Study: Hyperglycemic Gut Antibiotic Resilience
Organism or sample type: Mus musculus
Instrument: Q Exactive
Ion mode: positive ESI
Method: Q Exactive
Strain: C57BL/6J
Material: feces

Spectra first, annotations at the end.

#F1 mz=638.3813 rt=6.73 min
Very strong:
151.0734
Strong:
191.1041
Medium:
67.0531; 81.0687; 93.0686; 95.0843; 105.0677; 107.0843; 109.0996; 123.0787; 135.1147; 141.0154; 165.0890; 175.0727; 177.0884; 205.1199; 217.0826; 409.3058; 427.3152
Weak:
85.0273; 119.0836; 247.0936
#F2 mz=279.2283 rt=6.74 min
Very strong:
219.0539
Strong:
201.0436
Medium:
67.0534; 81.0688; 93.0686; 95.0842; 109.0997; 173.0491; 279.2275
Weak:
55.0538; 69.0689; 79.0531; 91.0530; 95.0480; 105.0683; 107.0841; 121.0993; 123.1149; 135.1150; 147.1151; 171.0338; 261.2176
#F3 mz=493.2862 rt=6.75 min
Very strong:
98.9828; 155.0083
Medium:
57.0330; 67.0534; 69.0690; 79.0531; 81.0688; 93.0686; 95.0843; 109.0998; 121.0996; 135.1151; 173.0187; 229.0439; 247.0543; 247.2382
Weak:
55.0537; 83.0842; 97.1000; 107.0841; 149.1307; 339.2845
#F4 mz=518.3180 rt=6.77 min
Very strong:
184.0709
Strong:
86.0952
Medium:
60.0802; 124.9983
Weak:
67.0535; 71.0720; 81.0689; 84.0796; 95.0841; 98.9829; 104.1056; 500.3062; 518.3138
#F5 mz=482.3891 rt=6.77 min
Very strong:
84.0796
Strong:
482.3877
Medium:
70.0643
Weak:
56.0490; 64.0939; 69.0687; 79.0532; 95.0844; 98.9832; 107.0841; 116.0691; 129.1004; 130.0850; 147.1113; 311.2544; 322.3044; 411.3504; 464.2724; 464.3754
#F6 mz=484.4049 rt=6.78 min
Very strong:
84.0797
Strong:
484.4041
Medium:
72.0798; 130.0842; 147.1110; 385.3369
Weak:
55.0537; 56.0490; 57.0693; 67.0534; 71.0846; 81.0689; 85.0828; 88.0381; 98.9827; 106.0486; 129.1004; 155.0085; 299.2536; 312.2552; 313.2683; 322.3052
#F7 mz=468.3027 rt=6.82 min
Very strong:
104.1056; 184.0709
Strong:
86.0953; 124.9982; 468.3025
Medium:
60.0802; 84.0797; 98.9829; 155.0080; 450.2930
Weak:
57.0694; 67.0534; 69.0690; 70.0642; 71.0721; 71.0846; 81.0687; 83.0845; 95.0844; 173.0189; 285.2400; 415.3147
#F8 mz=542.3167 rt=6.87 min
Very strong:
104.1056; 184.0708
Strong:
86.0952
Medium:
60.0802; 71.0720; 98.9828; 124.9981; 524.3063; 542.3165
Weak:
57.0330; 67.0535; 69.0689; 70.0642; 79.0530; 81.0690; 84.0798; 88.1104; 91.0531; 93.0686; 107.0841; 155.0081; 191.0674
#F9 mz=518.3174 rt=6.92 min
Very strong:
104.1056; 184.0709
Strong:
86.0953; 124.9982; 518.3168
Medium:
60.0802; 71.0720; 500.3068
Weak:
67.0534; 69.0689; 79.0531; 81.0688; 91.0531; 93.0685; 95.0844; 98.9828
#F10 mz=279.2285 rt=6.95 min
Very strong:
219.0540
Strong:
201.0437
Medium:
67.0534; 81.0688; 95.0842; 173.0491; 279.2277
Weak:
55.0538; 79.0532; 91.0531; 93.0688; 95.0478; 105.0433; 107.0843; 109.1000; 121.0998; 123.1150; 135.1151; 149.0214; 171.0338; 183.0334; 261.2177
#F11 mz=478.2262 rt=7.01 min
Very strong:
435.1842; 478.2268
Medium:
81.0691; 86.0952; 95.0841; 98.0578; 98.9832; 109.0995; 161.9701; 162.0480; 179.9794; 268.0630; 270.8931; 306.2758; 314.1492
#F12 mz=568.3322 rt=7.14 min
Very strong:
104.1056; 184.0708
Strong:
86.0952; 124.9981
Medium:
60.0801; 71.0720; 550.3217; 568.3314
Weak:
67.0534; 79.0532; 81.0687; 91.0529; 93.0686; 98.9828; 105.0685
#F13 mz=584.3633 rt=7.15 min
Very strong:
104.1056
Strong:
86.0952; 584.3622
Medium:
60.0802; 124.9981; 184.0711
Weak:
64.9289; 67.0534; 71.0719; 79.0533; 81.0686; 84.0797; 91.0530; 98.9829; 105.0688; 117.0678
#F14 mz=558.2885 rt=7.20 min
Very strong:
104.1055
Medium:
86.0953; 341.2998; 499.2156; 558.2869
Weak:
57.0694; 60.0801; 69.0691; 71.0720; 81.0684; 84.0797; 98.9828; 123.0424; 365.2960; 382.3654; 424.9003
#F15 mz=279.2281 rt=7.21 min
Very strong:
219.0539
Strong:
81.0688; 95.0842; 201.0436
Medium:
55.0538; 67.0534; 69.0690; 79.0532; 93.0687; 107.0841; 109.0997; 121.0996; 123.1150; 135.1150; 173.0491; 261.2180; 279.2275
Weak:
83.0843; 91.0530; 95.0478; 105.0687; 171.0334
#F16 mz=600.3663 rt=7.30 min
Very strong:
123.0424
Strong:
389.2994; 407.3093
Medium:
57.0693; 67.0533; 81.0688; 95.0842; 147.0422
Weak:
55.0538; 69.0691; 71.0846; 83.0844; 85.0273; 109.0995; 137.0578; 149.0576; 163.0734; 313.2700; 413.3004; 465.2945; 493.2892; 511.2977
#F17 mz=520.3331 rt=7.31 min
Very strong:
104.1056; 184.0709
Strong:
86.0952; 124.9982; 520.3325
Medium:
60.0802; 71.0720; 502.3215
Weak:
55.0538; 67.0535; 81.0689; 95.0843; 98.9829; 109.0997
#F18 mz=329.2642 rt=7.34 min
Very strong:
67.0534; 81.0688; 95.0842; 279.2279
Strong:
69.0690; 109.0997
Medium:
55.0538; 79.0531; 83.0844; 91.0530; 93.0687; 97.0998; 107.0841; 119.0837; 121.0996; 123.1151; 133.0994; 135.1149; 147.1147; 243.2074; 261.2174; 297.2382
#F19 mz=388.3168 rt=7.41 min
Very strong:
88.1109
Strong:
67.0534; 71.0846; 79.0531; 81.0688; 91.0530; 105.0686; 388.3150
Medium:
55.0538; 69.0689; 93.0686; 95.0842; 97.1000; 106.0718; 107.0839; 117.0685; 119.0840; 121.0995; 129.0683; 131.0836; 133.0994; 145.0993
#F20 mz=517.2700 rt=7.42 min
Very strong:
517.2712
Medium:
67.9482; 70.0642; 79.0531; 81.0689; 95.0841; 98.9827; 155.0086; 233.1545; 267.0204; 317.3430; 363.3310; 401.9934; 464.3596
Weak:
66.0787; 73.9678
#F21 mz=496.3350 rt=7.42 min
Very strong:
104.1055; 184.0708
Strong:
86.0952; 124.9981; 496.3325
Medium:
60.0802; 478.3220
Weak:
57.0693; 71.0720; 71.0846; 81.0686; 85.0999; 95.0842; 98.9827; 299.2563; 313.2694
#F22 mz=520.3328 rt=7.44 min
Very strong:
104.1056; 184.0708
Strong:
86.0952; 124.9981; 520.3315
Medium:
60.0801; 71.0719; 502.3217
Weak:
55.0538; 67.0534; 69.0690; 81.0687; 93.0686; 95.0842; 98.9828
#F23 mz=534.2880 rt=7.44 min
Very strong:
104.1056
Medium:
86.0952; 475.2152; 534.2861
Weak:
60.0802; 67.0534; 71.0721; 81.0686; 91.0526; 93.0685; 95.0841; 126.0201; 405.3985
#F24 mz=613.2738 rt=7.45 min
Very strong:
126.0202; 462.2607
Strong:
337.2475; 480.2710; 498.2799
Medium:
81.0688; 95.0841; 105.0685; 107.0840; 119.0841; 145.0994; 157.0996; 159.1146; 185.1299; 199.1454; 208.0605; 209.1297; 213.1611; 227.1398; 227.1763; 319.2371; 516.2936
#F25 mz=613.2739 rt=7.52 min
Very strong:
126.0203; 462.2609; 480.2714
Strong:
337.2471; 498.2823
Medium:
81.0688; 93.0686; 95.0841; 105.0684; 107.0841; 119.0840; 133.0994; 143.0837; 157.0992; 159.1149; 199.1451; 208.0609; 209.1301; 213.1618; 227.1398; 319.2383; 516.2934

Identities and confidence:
F1 (638.3813): No annotation.
F2 (279.2283): No confident match or formula.
F3 (493.2862): Unassigned.
F4 (518.3180): Unassigned.
F5 (482.3891): No confident match or formula.
F6 (484.4049): No confident match or formula.
F7 (468.3027): Unknown.
F8 (542.3167): Unassigned.
F9 (518.3174): No confident match or formula.
F10 (279.2285): Not annotated.
F11 (478.2262): Unassigned.
F12 (568.3322): Not annotated.
F13 (584.3633): No confident match or formula.
F14 (558.2885): Unassigned.
F15 (279.2281): No annotation.
F16 (600.3663): No annotation.
F17 (520.3331): Not annotated.
F18 (329.2642): Unknown.
F19 (388.3168): Unassigned.
F20 (517.2700): Unknown.
F21 (496.3350): Unknown.
F22 (520.3328): Unassigned.
F23 (534.2880): Unknown.
F24 (613.2738): No confident match or formula.
F25 (613.2739): Unknown.
